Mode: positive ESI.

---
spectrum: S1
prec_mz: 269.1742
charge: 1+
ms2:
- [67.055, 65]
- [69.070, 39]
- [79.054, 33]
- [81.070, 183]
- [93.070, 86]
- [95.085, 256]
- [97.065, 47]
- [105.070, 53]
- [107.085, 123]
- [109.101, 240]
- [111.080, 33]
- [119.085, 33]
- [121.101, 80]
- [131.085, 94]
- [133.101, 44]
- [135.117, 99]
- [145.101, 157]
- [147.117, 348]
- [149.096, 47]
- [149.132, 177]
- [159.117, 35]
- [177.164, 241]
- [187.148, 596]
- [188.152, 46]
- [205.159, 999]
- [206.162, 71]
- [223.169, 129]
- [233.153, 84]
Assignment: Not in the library, but it fragments like Nephrosteranic acid (CCCCCCCCCCCC1OC(=O)C(C)C1C(=O)O) offset by -30.0470 = -C2H6. Ion C15H25O4+, neutral C15H24O4. The formula is firmer than the structure. RT = 273 s.
Peaks:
  m/z 67.055 C5H7+
  m/z 69.070 C5H9+
  m/z 79.054 C6H7+
  m/z 81.070 C6H9+
  m/z 93.070 C7H9+
  m/z 95.085 C7H11+
  m/z 97.065 C6H9O+
  m/z 105.070 C8H9+
  m/z 107.085 C8H11+
  m/z 109.101 C8H13+
  m/z 111.080 C7H11O+
  m/z 119.085 C9H11+
  m/z 121.101 C9H13+
  m/z 131.085 C10H11+
  m/z 133.101 C10H13+
  m/z 135.117 C10H15+
  m/z 145.101 C11H13+
  m/z 147.117 C11H15+
  m/z 149.132 C11H17+
  m/z 159.117 C12H15+
  m/z 177.164 C13H21+ (loss of C2H4O4)
  m/z 187.148 C14H19+ (loss of CH6O4)
  m/z 205.159 C14H21O+ (loss of CH2O2 + H2O)
  m/z 233.153 C15H21O2+ (loss of 2 H2O)

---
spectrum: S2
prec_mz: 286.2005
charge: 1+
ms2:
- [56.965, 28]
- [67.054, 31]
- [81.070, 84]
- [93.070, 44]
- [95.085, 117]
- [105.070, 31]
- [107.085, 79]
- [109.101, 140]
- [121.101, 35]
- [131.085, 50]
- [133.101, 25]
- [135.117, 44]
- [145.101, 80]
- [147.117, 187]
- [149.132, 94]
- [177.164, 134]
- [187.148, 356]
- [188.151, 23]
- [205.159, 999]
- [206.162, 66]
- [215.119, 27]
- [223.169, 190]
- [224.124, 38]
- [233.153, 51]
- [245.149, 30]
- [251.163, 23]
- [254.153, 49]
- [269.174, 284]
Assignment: C15H28NO4+; most likely C15H24O4 as [M+NH4]+. No structure assigned. (p = 0.99). RT = 274 s.
Peaks:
  m/z 81.070 C6H9+
  m/z 93.070 C7H9+
  m/z 95.085 C7H11+
  m/z 107.085 C8H11+
  m/z 109.101 C8H13+
  m/z 131.085 C10H11+
  m/z 135.117 C10H15+
  m/z 145.101 C11H13+
  m/z 147.117 C11H15+
  m/z 149.132 C11H17+
  m/z 177.164 C13H21+
  m/z 187.148 C14H19+ (loss of CH9NO4)
  m/z 205.159 C14H21O+ (loss of CH7NO3)
  m/z 223.169 C14H23O2+ (loss of CH5NO2)
  m/z 233.153 C15H21O2+ (loss of 2 H2O + NH3)
  m/z 269.174 C15H25O4+ (loss of NH3)

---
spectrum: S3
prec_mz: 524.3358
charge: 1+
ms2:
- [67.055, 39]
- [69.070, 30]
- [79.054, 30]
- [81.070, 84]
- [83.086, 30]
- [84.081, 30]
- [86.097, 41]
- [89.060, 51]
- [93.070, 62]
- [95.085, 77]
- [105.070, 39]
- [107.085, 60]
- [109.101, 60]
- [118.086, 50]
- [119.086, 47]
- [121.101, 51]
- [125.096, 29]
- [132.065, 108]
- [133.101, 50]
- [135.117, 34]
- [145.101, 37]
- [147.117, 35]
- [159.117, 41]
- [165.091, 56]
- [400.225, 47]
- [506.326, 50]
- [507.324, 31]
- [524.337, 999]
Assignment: Formula only (level 4): ion C32H46NO5+; adduct uncertain. RT = 273 s.
Peaks:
  m/z 67.055 C5H7+
  m/z 69.070 C5H9+
  m/z 79.054 C6H7+
  m/z 81.070 C6H9+
  m/z 83.086 C6H11+
  m/z 84.081 C5H10N+
  m/z 86.097 C5H12N+
  m/z 93.070 C7H9+
  m/z 95.085 C7H11+
  m/z 105.070 C8H9+
  m/z 107.085 C8H11+
  m/z 109.101 C8H13+
  m/z 118.086 C5H12NO2+
  m/z 119.086 C9H11+
  m/z 121.101 C9H13+
  m/z 125.096 C8H13O+
  m/z 132.065 C5H10NO3+
  m/z 133.101 C10H13+
  m/z 135.117 C10H15+
  m/z 145.101 C11H13+
  m/z 147.117 C11H15+
  m/z 159.117 C12H15+
  m/z 165.091 C10H13O2+
  m/z 400.225 C24H32O5+•
  m/z 506.326 C32H44NO4+ (loss of H2O)
  m/z 524.337 C32H46NO5+ precursor

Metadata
Organism: Homo sapiens
Instrument: Q Exactive
Study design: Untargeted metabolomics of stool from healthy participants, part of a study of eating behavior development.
Clinical group: healthy
Method: C18 RP-UHPLC, Q Exactive, positive mode
Material: stool
Extract: ethanol-water (9:1)
Study: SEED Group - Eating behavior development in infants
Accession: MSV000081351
